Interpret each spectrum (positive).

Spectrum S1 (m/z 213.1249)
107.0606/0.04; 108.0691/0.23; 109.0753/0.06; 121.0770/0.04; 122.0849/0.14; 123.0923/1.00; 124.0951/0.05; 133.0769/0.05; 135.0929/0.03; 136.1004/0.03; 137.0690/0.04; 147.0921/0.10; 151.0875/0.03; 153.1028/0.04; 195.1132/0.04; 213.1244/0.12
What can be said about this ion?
The ion is C10H17N2O3+. (p = 0.99). Eluted at 0.2 min.
Peak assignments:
  107.0606 C6H7N2+
  108.0691 C6H8N2+•
  122.0849 C7H10N2+•
  123.0923 C7H11N2+
  133.0769 C8H9N2+
  147.0921 C9H11N2+
  213.1244 C10H17N2O3+ (precursor)

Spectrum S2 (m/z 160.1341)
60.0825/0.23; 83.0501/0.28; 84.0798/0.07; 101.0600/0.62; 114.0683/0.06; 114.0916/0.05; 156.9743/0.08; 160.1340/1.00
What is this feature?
The ion is C8H18NO2+. (p = 1.00). Eluted at 0.3 min.
Peak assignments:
  83.0501 C5H7O+
  101.0600 C5H9O2+
  114.0916 C6H12NO+
  160.1340 C8H18NO2+ (precursor)

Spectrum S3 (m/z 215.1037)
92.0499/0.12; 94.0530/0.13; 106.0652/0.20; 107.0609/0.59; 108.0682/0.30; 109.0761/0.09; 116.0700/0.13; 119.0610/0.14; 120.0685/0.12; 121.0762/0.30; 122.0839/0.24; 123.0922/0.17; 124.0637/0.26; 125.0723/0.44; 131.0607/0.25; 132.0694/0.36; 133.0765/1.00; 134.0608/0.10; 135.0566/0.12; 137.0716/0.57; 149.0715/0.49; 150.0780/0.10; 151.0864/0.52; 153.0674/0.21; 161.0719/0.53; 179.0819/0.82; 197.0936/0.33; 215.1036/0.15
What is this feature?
Likely formula C9H14N2O4 ([M+H]+, ion C9H15N2O4+). (p = 1.00). Eluted at 0.3 min.
Peak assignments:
  92.0499 C6H6N+
  94.0530 C5H6N2+•
  106.0652 C7H8N+
  107.0609 C6H7N2+
  108.0682 C6H8N2+•
  109.0761 C6H9N2+
  119.0610 C7H7N2+
  120.0685 C7H8N2+•
  121.0762 C7H9N2+
  122.0839 C7H10N2+•
  123.0922 C7H11N2+
  124.0637 C6H8N2O+•
  125.0723 C6H9N2O+
  131.0607 C8H7N2+
  132.0694 C8H8N2+•
  133.0765 C8H9N2+
  134.0608 C8H8NO+
  135.0566 C7H7N2O+
  137.0716 C7H9N2O+
  149.0715 C8H9N2O+
  151.0864 C8H11N2O+
  153.0674 C7H9N2O2+
  161.0719 C9H9N2O+
  179.0819 C9H11N2O2+
  197.0936 C9H13N2O3+
  215.1036 C9H15N2O4+ (precursor)
Possible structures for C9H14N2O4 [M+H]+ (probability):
  0.09 1-(5-methylpyrazin-2-yl)butane-1,2,3,4-tetrol, Cc1cnc(C(O)C(O)C(O)CO)cn1
  0.06 1-(6-methylpyrazin-2-yl)butane-1,2,3,4-tetrol, Cc1cncc(C(O)C(O)C(O)CO)n1
  0.04 OCc1nccnc1CC(O)C(O)CO (in silico)
  0.03 OCc1cncc(CC(O)C(O)CO)n1 (in silico)
  0.78 something else

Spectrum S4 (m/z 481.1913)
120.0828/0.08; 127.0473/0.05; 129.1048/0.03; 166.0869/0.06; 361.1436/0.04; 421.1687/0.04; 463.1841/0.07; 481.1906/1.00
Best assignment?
C23H23F2N8O2+ fits the precursor and fragments; [M+H]+ of C23H22F2N8O2. Structure not assigned. Eluted at 0.5 min.
Peak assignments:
  120.0828 C5H11FNO+
  166.0869 C9H12NO2+
  361.1436 C19H17N6O2+
  421.1687 C21H20FN7O2+•
  463.1841 C23H21F2N8O+
  481.1906 C23H23F2N8O2+ (precursor)

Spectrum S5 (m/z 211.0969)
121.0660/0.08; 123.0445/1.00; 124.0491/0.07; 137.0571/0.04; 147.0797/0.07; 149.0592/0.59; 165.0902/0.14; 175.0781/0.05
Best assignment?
The ion is C11H15O4+. This ion alone may not settle the call. (p = 0.98). Eluted at 3.0 min.
Peak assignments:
  121.0660 C8H9O+
  123.0445 C7H7O2+

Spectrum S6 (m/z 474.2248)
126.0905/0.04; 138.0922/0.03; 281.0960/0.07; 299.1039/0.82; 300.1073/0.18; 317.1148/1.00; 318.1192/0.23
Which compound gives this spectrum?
The ion is C24H32N3O7+. (p = 0.96). Eluted at 3.5 min.
Peak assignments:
  281.0960 C21H13O+
  299.1039 C16H15N2O4+
  317.1148 C16H17N2O5+

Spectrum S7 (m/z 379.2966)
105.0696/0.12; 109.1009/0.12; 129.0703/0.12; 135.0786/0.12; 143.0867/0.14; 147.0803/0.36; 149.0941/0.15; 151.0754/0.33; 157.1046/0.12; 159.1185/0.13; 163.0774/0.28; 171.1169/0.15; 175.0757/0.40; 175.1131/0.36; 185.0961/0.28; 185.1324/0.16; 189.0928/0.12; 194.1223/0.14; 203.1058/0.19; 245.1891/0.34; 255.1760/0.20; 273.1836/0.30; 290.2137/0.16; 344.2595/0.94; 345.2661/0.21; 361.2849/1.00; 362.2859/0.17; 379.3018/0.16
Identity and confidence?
Likely formula C22H38N2O3 ([M+H]+, ion C22H39N2O3+). (p = 0.76). Eluted at 4.9 min.
Peak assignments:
  105.0696 C8H9+
  109.1009 C8H13+
  129.0703 C10H9+
  143.0867 C11H11+
  147.0803 C10H11O+
  151.0754 C9H11O2+
  159.1185 C12H15+
  171.1169 C13H15+
  175.0757 C11H11O2+
  175.1131 C12H15O+
  185.0961 C13H13O+
  185.1324 C14H17+
  189.0928 C12H13O2+
  290.2137 C18H28NO2+
  344.2595 C22H34NO2+
  345.2661 C22H35NO2+•
  361.2849 C22H37N2O2+
  379.3018 C22H39N2O3+ (precursor)

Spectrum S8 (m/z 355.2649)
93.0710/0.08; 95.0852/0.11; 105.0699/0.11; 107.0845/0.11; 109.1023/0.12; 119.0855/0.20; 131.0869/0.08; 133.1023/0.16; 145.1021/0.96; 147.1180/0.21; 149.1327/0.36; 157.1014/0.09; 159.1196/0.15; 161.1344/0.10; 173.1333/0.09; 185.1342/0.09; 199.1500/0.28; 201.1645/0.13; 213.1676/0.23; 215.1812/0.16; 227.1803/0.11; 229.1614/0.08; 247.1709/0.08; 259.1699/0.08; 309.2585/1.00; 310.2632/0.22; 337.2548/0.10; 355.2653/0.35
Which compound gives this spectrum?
The ion is C24H35O2+. Possibly formed in the source. (p = 1.00). Eluted at 5.7 min.
Peak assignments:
  93.0710 C7H9+
  95.0852 C7H11+
  105.0699 C8H9+
  109.1023 C8H13+
  119.0855 C9H11+
  131.0869 C10H11+
  133.1023 C10H13+
  145.1021 C11H13+
  147.1180 C11H15+
  149.1327 C11H17+
  157.1014 C12H13+
  173.1333 C13H17+
  185.1342 C14H17+
  199.1500 C15H19+
  201.1645 C15H21+
  215.1812 C16H23+
  227.1803 C17H23+
  229.1614 C16H21O+
  247.1709 C16H23O2+
  259.1699 C17H23O2+
  309.2585 C23H33+
  337.2548 C24H33O+
  355.2653 C24H35O2+ (precursor)

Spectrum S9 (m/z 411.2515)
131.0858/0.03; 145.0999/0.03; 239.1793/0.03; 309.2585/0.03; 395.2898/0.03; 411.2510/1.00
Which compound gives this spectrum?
The ion is C24H36NaO4+. (p = 0.91). Eluted at 5.7 min.
Peak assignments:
  131.0858 C10H11+
  411.2510 C24H36NaO4+ (precursor)

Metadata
Organism or sample type: Homo sapiens
Mass spectrometer: impact
Material: feces
Treatment: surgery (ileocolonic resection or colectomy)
Clinical group: Crohn's disease
Dataset: SEED Grants - IBD Fecal
Keywords: GNPS, IBD, Fecal, Metabolomics
Accession: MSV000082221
